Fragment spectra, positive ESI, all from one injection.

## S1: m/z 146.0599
Major (>25%)	91.054 [C7H7+ loss of C2HNO],118.065 [C8H8N+ loss of CO],117.057 [C8H7N+•]
Moderate (5-25%)	89.039 [C7H5+ loss of C2H3NO],92.058
Minor (<5%)	116.051,119.066,90.047
Best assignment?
The ion is C9H8NO+. RT = 3.6 min

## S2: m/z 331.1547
Major (>25%)	137.060 [C8H9O2+],151.075 [C9H11O2+],253.086 [C16H13O3+ loss of C3H10O2],195.080 [C14H11O+],253.122 [C17H17O2+ loss of C2H6O3],227.106 [C15H15O2+],285.112 [C17H17O4+ loss of C2H6O],255.100,225.091 [C15H13O2+]
Moderate (5-25%)	221.061,163.076,221.095 [C16H13O+],223.077,193.064,167.085 [C13H11+],189.091 [C12H13O2+],269.082 [C16H13O4+ loss of C3H10O],193.100,267.103,119.050,157.064 [C11H9O+],210.067 [C14H10O2+•],129.071 [C10H9+],161.059 [C10H9O2+],272.104 [C16H16O4+•],224.081,227.071 [C14H11O3+],196.085
What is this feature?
The ion is C19H23O5+. RT = 3.8 min

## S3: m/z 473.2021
Major (>25%)	127.039 [C6H7O3+],145.049 [C6H9O4+],103.039 [C4H7O3+]
Moderate (5-25%)	99.044 [C5H7O2+],109.028 [C6H5O2+],85.029 [C4H5O2+],203.107 [C13H15O2+],233.117 [C14H17O3+],191.070 [C11H11O3+],97.029 [C5H5O2+],257.117 [C16H17O3+],163.062,275.128 [C16H19O4+],169.050 [C8H9O4+],149.059 [C9H9O2+],229.122 [C15H17O2+],128.042,187.063,215.070 [C13H11O3+]
Minor (<5%)	247.082 [C10H15O7+],146.053,161.060 [C10H9O2+],271.081 [C12H15O7+],217.122 [C14H17O2+],229.071,231.101,289.092,191.108
What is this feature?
Ion C22H33O11+, likely [M+H]+ of C22H32O11; structure open. RT = 4.0 min

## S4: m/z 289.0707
Major (>25%)	153.018 [C7H5O4+],215.070 [C13H11O3+ loss of C2H2O3],149.023 [C8H5O3+]
Moderate (5-25%)	107.049 [C7H7O+],163.038 [C9H7O3+],135.044 [C8H7O2+],216.073,243.065 [C14H11O4+ loss of CH2O2],154.022,197.060 [C13H9O2+ loss of C2H4O4],121.029 [C7H5O2+],271.061
Minor (<5%)	145.028,242.057,139.039 [C7H7O3+],169.064,150.027,289.070 [precursor],167.032,141.069,108.053,287.056,119.050 [C8H7O+],111.045,123.044 [C7H7O2+]
Annotation?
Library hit: Dihydrokaempferol; C15H12O6; [M+H]+; O=C1c2c(O)cc(O)cc2OC(c2ccc(O)cc2)C1O. Isomers are not excluded. RT = 4.1 min

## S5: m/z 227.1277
Major (>25%)	131.085 [C10H11+ loss of C2H8O4],149.096 [C10H13O+ loss of C2H6O3],107.085 [C8H11+],145.101 [C11H13+ loss of CH6O4],105.070 [C8H9+],91.054 [C7H7+],93.070 [C7H9+],121.101 [C9H13+]
Moderate (5-25%)	121.064 [C8H9O+],79.055 [C6H7+],119.085 [C9H11+],107.049 [C7H7O+],117.069 [C9H9+],163.112 [C11H15O+ loss of CH2O2 + H2O],191.106 [C12H15O2+ loss of 2 H2O],147.080 [C10H11O+ loss of C2H8O3],129.070 [C10H9+ loss of C2H10O4],137.095 [C9H13O+ loss of C3H6O3],167.106 [C10H15O2+ from *C1CCC(=O)C1CC=CCCO],130.077 [C10H10+•],132.088,116.062 [C9H8+•],165.092 [C10H13O2+ loss of C2H6O2],150.100,85.066,109.065 [C7H9O+],95.050 [C6H7O+],173.095 [C12H13O+ loss of 3 H2O]
What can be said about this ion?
Level 2: 12-hydroxyjasmonic acid | C12H18O4 | [M+H]+ | O=C(O)CC1CCC(=O)C1CC=CCCO. RT = 3.3 min

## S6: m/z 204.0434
Major (>25%)	204.045 [precursor],122.071 [C6H8N3+ loss of H2O3S],186.033 [C6H8N3O2S+ loss of H2O],95.061 [C5H7N2+]
Moderate (5-25%)	107.059,125.072 [C6H9N2O+ loss of HNO2S],81.046,68.051,124.084,105.045 [C6H5N2+ loss of H5NO3S],188.033
Minor (<5%)	93.043
Best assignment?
Ion C6H10N3O3S+, likely [M+H]+ of C6H9N3O3S; structure open. RT = 3.0 min

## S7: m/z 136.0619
Major (>25%)	119.035 [C5H3N4+ loss of NH3],136.061 [precursor]
Moderate (5-25%)	92.024 [C4H2N3+ loss of CH4N2],110.035,120.038,94.040 [C4H4N3+ loss of CH2N2],109.051 [C4H5N4+ loss of HCN]
Minor (<5%)	91.056,107.048,82.040 [C3H4N3+ loss of C2H2N2]
Which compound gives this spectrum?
Level 2: Adenine | C5H5N5 | [M+H]+ | Nc1ncnc2[nH]cnc12 Isomers are not excluded. RT = 0.3 min

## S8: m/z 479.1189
Major (>25%)	317.065 [C16H13O7+]
Moderate (5-25%)	302.041 [C15H10O7+•],318.069
Minor (<5%)	303.044,181.050,319.071
What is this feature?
The ion is C22H23O12+. RT = 3.9 min

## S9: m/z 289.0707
Major (>25%)	153.018 [C7H5O4+],163.039 [C9H7O3+]
Moderate (5-25%)	135.044 [C8H7O2+],145.028 [C9H5O2+],289.071 [precursor],154.022,117.033 [C8H5O+]
Minor (<5%)	164.042,179.034 [C9H7O4+],123.044 [C7H7O2+]
Best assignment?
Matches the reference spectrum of Eriodictyol. Formula C15H12O6, ion [M+H]+, structure O=C1CC(c2ccc(O)c(O)c2)Oc2cc(O)cc(O)c21. Could also be O=C1c2cc(O)cc(O)c2OCC1c1ccc(O)c(O)c1. RT = 3.4 min

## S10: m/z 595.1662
Major (>25%)	325.070 [C18H13O6+],379.083,457.113 [C23H21O10+],355.081 [C19H15O7+],337.070 [C19H13O6+],439.101,409.092,421.091,391.081,403.082,349.071,427.102 [C22H19O9+],295.060 [C17H11O5+],481.113 [C25H21O10+],307.061 [C18H11O5+],541.136
Moderate (5-25%)	523.124 [C27H23O11+ loss of H8O4],380.085,361.070,559.144 [C27H27O13+ loss of 2 H2O],410.097,463.101 [C25H19O9+],326.074,458.118,475.112,499.122 [C25H23O11+ loss of C2H8O4],356.088,440.109
Identity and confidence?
Level 2: Vicenin 2 | C27H30O15 | [M+H]+ | O=c1cc(-c2ccc(O)cc2)oc2c(C3OC(CO)C(O)C(O)C3O)c(O)c(C3OC(CO)C(O)C(O)C3O)c(O)c12 The spectrum does not separate it from 5,7-dihydroxy-3-(4-hydroxyphenyl)-6,8-bis[3,4,5-trihydroxy-6-(hydroxymethyl)oxan-2-yl]chromen-4-one (O=c1c(-c2ccc(O)cc2)coc2c(C3OC(CO)C(O)C(O)C3O)c(O)c(C3OC(CO)C(O)C(O)C3O)c(O)c12). RT = 3.4 min

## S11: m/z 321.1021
Major (>25%)	134.059 [C8H8NO+ from *c1ccc(NC(C)=O)cc1],204.044 [C6H10N3O3S+],124.087 [C6H10N3+ from *Nc1nc(C)cc(C)n1],321.101 [precursor],255.123 [C14H15N4O+ loss of H2O2S],123.079 [C6H9N3+•],108.044 [C6H6NO+],198.023 [C8H8NO3S+ from *S(=O)(=O)c1ccc(NC(C)=O)cc1],186.033 [C6H8N3O2S+ from *S(=O)(=O)Nc1nc(C)cc(C)n1]
Moderate (5-25%)	135.063,122.070,156.013,162.068,213.114 [C12H13N4+],141.094,212.106,96.067,205.043,125.069,150.057 [C5H12NO2S+],92.050 [C6H6N+],95.063
What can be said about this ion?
Level 2: N4-Acetylsulfamethazine | C14H16N4O3S | [M+H]+ | n1c(C)cc(C)nc1NS(=O)(=O)c1ccc(NC(C)=O)cc1. RT = 3.5 min

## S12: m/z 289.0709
Major (>25%)	153.018 [C7H5O4+],163.039 [C9H7O3+]
Moderate (5-25%)	135.044 [C8H7O2+],145.028 [C9H5O2+],289.071 [precursor],154.021,117.033 [C8H5O+]
Minor (<5%)	164.042,123.044 [C7H7O2+],179.034 [C9H7O4+]
Which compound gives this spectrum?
Putatively Eriodictyol (C15H12O6, [M+H]+): O=C1CC(c2ccc(O)c(O)c2)Oc2cc(O)cc(O)c21 Alternative with the same formula: O=C1c2cc(O)cc(O)c2OCC1c1ccc(O)c(O)c1. RT = 4.4 min

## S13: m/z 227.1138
Major (>25%)	110.071 [C5H8N3+ histidine immonium]
Moderate (5-25%)	156.077 [C6H10N3O2+ from *NC(Cc1cnc[nH]1)C(=O)O],122.071 [C6H8N3+],95.060 [C5H7N2+],164.083
Minor (<5%)	111.075,181.109 [C8H13N4O+ loss of CH2O2],83.060 [C4H7N2+ from *Cc1cnc[nH]1],93.045 [C5H5N2+],146.069
What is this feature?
C9H14N4O3, seen as [M+H]+. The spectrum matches Carnosine, NCCC(=O)NC(Cc1cnc[nH]1)C(=O)O (MSI level 2). RT = 0.2 min

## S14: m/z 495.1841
Major (>25%)	495.184 [precursor]
Moderate (5-25%)	433.183 [C21H30NaO8+ loss of CH2O3],435.162 [C20H28NaO9+ loss of C2H4O2]
Minor (<5%)	329.085 [C12H18NaO9+],287.129,351.143 [C18H23O7+],434.187,331.157,151.076 [C9H11O2+],137.060 [C8H9O2+],385.116,285.111,169.046,189.091 [C12H13O2+],477.173 [C22H30NaO10+ loss of H2O],201.008,219.016,253.123,185.044 [C8H9O5+],127.038 [C6H7O3+],313.143 [C19H21O4+],255.103,181.049 [C9H9O4+],227.107 [C15H15O2+],243.090,265.084,237.026,163.075 [C10H11O2+]
Which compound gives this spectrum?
Ion C22H32NaO11+, likely [M+Na]+ of C22H32O11; structure open. RT = 4.0 min.
Chance of each structure for C22H32O11 [M+Na]+: CC(CCc1ccc(O)cc1)OC1OC(COC(=O)CC(C)(O)CC(=O)O)C(O)C(O)C1O, p=16%; Cc1cc(OC2OC(COC(=O)CC(C)(O)CC(=O)O)C(O)C(O)C2O)c(C(C)C)cc1O (in silico), p=8%; not listed, p=76%

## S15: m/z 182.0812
Major (>25%)	91.055 [C7H7+ benzyl/tropylium],136.075 [C8H10NO+ tyrosine immonium],119.049 [C8H7O+ loss of CH5NO2],123.044 [C7H7O2+ loss of C2H5NO],95.050 [C6H7O+ from *c1ccc(O)cc1]
Moderate (5-25%)	107.049 [C7H7O+ hydroxybenzyl],118.065 [C8H8N+ loss of CH2O2 + H2O],137.079,92.058,147.044 [C9H7O2+ loss of H2O + NH3],120.053
Minor (<5%)	117.058,109.064 [C7H9O+ from *Cc1ccc(O)cc1],103.054 [C8H7+ loss of CH5NO3],124.048,96.053,105.046
Which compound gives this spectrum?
Tyrosine, C9H11NO3, [M+H]+, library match (level 2). SMILES NC(Cc1ccc(O)cc1)C(=O)O. RT = 0.3 min

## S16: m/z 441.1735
Major (>25%)	441.174 [precursor],397.183 [C18H30NaO8+ loss of CO2],289.052 [C9H14NaO9+]
Moderate (5-25%)	355.173 [C16H28NaO7+ loss of C3H2O3],398.187,245.064 [C8H14NaO7+]
Minor (<5%)	290.056,271.043 [C9H12NaO8+],158.996,193.119,356.175,227.052,135.117,399.190,203.053,379.174,173.012,185.041,177.007,251.096,269.105,389.150
Identity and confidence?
Ion C19H30NaO10+, likely [M+Na]+ of C19H30O10; structure open. RT = 4.2 min.
Chance of each structure for C19H30O10 [M+Na]+: CC(C)C1=CC(OC2OC(COC(=O)CC(=O)O)C(O)C(O)C2O)C(C)(O)CC1, p=17%; C=CC(C)(O)CCC=C(C)COC1OC(COC(=O)CC(=O)O)C(O)C(O)C1O (in silico), p=5%; not listed, p=78%

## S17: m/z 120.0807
Major (>25%)	103.054 [C8H7+ loss of NH3],91.055 [C7H7+ loss of CH3N]
Moderate (5-25%)	120.081 [precursor],105.045,104.057,77.039 [C6H5+ loss of C2H5N],118.066,102.047
Minor (<5%)	81.037,92.057,93.070,95.048
Identity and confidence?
The ion is C8H10N+. RT = 0.5 min

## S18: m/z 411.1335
Major (>25%)	411.134 [precursor],204.043,108.044 [C6H6NO+],124.087 [C6H10N3+],186.033,288.053 [C11H14NO6S+],156.011 [C6H6NO2S+]
Moderate (5-25%)	124.039 [C6H6NO2+],256.082 [C11H14NO6+],153.043,240.088,122.063 [C4H12NOS+],224.093,208.095 [C9H12N4O2+•],190.085,279.091 [C12H15N4O2S+]
Minor (<5%)	134.059,133.048,125.090,213.112,226.111,94.065 [C6H8N+],187.034,289.054,205.047,212.108,115.039 [C5H7O3+],321.102 [C14H17N4O3S+ loss of C3H6O3]
Best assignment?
Ion C17H23N4O6S+, likely [M+H]+ of C17H22N4O6S; structure open. RT = 1.8 min.
Chance of each structure for C17H22N4O6S [M+H]+: Cc1cc(C)nc(NS(=O)(=O)c2ccc(NC3OCC(O)C(O)C3O)cc2)n1 (in silico), p=16%; Cc1cc(C)nc(NS(=O)(=O)c2ccc(NC3OC(CO)C(O)C3O)cc2)n1 (in silico), p=4%; not listed, p=80%

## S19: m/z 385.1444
Major (>25%)	198.103,214.098 [C12H12N3O+]
Moderate (5-25%)	200.118 [C12H14N3+],199.107,204.043,385.145 [precursor],215.100,186.033,124.087 [C6H10N3+],319.167 [C18H19N6+ loss of H2O2S]
Minor (<5%)	262.064 [C12H12N3O2S+],186.103,201.121
What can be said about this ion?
Ion C18H21N6O2S+, likely [M+H]+ of C18H20N6O2S; structure open. Likely class: Benzene and substituted derivatives. RT = 4.9 min.
Chance of each structure for C18H20N6O2S [M+H]+: Cc1cc(C)nc(Nc2ccc(S(=O)(=O)Nc3nc(C)cc(C)n3)cc2)n1 (in silico), p=23%; not listed, p=77%

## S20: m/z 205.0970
Major (>25%)	118.065 [C8H8N+ from *c1c[nH]c2ccccc12],146.060 [C9H8NO+ loss of C2H5NO],143.072 [C10H9N+•],144.080 [C10H10N+ loss of CH3NO2],132.081 [C9H10N+ from *Cc1c[nH]c2ccccc12],142.065 [C10H8N+ loss of CH5NO2]
Moderate (5-25%)	115.054 [C9H7+ loss of C2H6N2O2],130.065 [C9H8N+ indolylmethyl (quinolinium)],170.060 [C11H8NO+ loss of H2O + NH3],159.091 [C10H11N2+ tryptophan immonium],117.058 [C8H7N+•],188.070 [C11H10NO2+ loss of NH3],119.068,147.063,91.055 [C7H7+]
Minor (<5%)	145.083,155.060,116.057,160.076,133.084,131.070,171.063,103.054,144.046
Annotation?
Neutral formula C11H12N2O2 ([M+H]+); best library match Tryptophan, SMILES NC(Cc1c[nH]c2ccccc12)C(=O)O. RT = 0.9 min

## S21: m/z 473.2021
Major (>25%)	207.138 [C13H19O2+],123.080 [C8H11O+],95.086 [C7H11+],149.096 [C10H13O+],189.128 [C13H17O+],135.117 [C10H15+]
Moderate (5-25%)	165.126 [C11H17O+],161.133,119.086 [C9H11+],181.050 [C9H9O4+],147.117 [C11H15+],113.059 [C6H9O2+],127.039 [C6H7O3+],121.101 [C9H13+],124.084,163.111 [C11H15O+],179.143 [C12H19O+],208.141,151.147 [C11H19+],150.100,107.085 [C8H11+],151.074,163.040,137.095,131.085 [C10H11+],85.065 [C5H9O+],145.050 [C6H9O4+],159.028 [C6H7O5+]
Best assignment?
Ion C22H33O11+, likely [M+H]+ of C22H32O11; structure open. RT = 3.6 min

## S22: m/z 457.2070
Major (>25%)	191.143 [C13H19O+],133.101 [C10H13+],133.065 [C9H9O+],137.096 [C9H13O+]
Moderate (5-25%)	149.132 [C11H17+],189.127 [C13H17O+],173.133 [C13H17+],135.080 [C9H11O+],107.085 [C8H11+],121.101 [C9H13+],177.163 [C13H21+],192.147,207.137 [C13H19O2+],134.104,209.155,163.111 [C11H15O+],147.118,159.027,105.070 [C8H9+],134.068,127.039 [C6H7O3+],109.027 [C6H5O2+],85.027 [C4H5O2+],145.100,138.099,109.065 [C7H9O+],145.048,151.110
Annotation?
The ion is C22H33O10+. Likely class: Fatty Acyls. RT = 4.2 min

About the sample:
Source given for the study: food metagenome
Acquired on: maXis
Preparation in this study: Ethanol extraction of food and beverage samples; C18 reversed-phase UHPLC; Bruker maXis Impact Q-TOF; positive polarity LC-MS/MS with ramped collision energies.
Material: food and beverage
Extract: ethanol
Method: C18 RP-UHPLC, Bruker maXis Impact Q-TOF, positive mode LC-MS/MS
Title: Global Foodomics dataset 3500
